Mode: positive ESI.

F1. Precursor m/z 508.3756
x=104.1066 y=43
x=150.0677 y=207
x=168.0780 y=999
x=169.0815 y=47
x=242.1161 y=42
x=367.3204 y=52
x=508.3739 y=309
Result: The ion is C26H55NO6P+. Likely class: Glycerophospholipids. RT 14.3 min.
Candidates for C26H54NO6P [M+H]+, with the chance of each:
  CCCCCCCCCCCCCCCCCC(=O)OCC(O)COP(=O)([O-])CC[N+](C)(C)C (in silico), p=0.14
  CCCCCCCCCCCCCCCCOCC(COP(=O)([O-])CC[N+](C)(C)C)OC(C)=O, p=0.04
  something else, p=0.82
Assigned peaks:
  508.3739 C26H55NO6P+ (precursor)
  367.3204 C23H43O3+
  168.0780 C5H15NO3P+
  104.1066 C5H14NO+

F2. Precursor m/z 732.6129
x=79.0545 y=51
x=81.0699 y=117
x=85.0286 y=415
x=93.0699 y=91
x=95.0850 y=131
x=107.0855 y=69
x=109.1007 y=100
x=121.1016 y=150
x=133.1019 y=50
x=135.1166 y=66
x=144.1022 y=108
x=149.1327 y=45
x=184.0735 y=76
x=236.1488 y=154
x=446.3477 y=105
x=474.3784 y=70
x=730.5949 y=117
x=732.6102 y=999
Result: Level 4: C45H82NO6+. RT 22.4 min.
Assigned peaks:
  732.6102 C45H82NO6+ (precursor)
  474.3784 C26H52NO6+
  446.3477 C24H48NO6+
  236.1488 C10H22NO5+
  149.1327 C11H17+
  135.1166 C10H15+
  133.1019 C10H13+
  121.1016 C9H13+
  109.1007 C8H13+
  107.0855 C8H11+
  95.0850 C7H11+
  93.0699 C7H9+
  85.0286 C4H5O2+
  81.0699 C6H9+
  79.0545 C6H7+

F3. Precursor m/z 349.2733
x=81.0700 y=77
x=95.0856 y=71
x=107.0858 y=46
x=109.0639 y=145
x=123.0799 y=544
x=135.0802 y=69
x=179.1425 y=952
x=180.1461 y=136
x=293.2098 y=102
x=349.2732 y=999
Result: C22H37O3+; most likely C22H36O3 as [M+H]+. No structure assigned. RT 14.1 min.
Candidates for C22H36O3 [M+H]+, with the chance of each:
  12,15-Epoxy-13,14-dimethyleicosa-10,12,14-trienoic acid, CCCCCc1oc(C=CCCCCCCCCC(=O)O)c(C)c1C, p=0.50
  10-(4-octylfuran-3-yl)dec-8-enoic acid, CCCCCCCCc1cocc1CC=CCCCCCCC(=O)O, p=0.04
  something else, p=0.46
Assigned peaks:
  349.2732 C22H37O3+ (precursor)
  293.2098 C18H29O3+ loss of C4H8
  179.1425 C12H19O+
  135.0802 C9H11O+
  123.0799 C8H11O+
  109.0639 C7H9O+
  107.0858 C8H11+
  95.0856 C7H11+
  81.0700 C6H9+

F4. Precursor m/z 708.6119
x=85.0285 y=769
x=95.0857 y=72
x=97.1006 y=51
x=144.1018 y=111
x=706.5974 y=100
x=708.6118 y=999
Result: Level 4: C43H82NO6+. RT 23.1 min.
Assigned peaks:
  708.6118 C43H82NO6+ (precursor)
  97.1006 C7H13+
  95.0857 C7H11+
  85.0285 C4H5O2+

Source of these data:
Source: Orbicella faveolata
Acquired on: impact II
Preparation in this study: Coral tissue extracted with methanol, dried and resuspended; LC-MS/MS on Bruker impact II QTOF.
Sample: material: coral tissue extract; time: Winter; health: healthy (SCTLD absent); setting: ECA
Study: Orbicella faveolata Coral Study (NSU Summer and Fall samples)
